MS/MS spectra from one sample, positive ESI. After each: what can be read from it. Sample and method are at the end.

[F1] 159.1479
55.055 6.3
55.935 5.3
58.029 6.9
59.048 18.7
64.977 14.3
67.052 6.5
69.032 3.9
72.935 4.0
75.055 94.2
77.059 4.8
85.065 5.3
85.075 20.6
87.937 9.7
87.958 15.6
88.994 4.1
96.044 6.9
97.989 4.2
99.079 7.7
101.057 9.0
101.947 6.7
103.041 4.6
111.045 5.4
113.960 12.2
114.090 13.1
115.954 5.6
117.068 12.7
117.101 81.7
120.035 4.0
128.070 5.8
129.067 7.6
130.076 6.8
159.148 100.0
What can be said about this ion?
Likely formula C8H18N2O ([M+H]+, ion C8H19N2O+). (p = 0.92). Retention 12.6 min.
Ranked candidates for C8H18N2O [M+H]+: methyl N,N'-di(propan-2-yl)carbamimidate, COC(=NC(C)C)NC(C)C, p=0.10; N-[methyl(propyl)amino]-N-propylformamide, CCCN(C)N(C=O)CCC, p=0.06; methyl N,N-di(propan-2-yl)carbamimidate, COC(=N)N(C(C)C)C(C)C, p=0.04; none of these, p=0.80

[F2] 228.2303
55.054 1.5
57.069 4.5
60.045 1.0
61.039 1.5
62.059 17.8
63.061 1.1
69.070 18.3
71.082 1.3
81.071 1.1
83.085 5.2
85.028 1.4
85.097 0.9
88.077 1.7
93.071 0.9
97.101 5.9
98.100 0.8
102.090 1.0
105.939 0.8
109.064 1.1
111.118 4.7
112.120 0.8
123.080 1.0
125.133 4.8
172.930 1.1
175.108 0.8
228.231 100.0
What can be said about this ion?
Likely formula C14H29NO ([M+H]+, ion C14H30NO+). (p = 0.94). Retention 8.8 min.

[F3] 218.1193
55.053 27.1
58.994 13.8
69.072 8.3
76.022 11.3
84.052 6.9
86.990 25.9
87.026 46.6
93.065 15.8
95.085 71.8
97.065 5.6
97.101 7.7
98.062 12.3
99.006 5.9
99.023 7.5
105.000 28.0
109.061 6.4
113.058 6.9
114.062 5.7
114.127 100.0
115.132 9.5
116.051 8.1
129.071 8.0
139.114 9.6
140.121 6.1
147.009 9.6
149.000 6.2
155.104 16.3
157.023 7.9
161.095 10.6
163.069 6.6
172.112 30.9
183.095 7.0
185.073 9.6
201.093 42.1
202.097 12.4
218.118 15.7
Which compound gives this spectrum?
Likely formula C10H19NO2S ([M+H]+, ion C10H20NO2S+). Class: Carboxylic acids and derivatives. (p = 0.94). Retention 11.5 min.
Ranked candidates for C10H19NO2S [M+H]+: 2-hexyl-1,3-thiazolidine-4-carboxylic acid, CCCCCCC1NC(C(=O)O)CS1, p=0.38; none of these, p=0.62

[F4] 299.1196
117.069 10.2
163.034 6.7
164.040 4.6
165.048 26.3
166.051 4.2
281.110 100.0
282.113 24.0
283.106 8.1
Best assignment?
Likely formula C17H18N2OS ([M+H]+, ion C17H19N2OS+). Class: Benzimidazoles. (p = 0.96). Retention 10.4 min.
Ranked candidates for C17H18N2OS [M+H]+: Cc1ccc2nc(SCC(C)(O)c3ccccc3)[nH]c2c1, p=0.23; none of these, p=0.77

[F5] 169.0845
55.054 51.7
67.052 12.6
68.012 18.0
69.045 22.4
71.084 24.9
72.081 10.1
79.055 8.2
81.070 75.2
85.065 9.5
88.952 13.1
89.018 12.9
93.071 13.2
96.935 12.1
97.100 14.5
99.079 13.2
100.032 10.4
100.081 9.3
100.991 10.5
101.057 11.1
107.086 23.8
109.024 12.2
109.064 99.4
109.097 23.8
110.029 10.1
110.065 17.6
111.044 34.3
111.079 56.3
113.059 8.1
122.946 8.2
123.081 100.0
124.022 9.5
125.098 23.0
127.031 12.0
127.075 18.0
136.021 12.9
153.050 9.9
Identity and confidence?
Likely formula C9H12O3 ([M+H]+, ion C9H13O3+). (p = 0.77). Retention 8.2 min.

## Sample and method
Study organism: Homo sapiens
Instrument: 6545 Q-TOF LC/MS
Study: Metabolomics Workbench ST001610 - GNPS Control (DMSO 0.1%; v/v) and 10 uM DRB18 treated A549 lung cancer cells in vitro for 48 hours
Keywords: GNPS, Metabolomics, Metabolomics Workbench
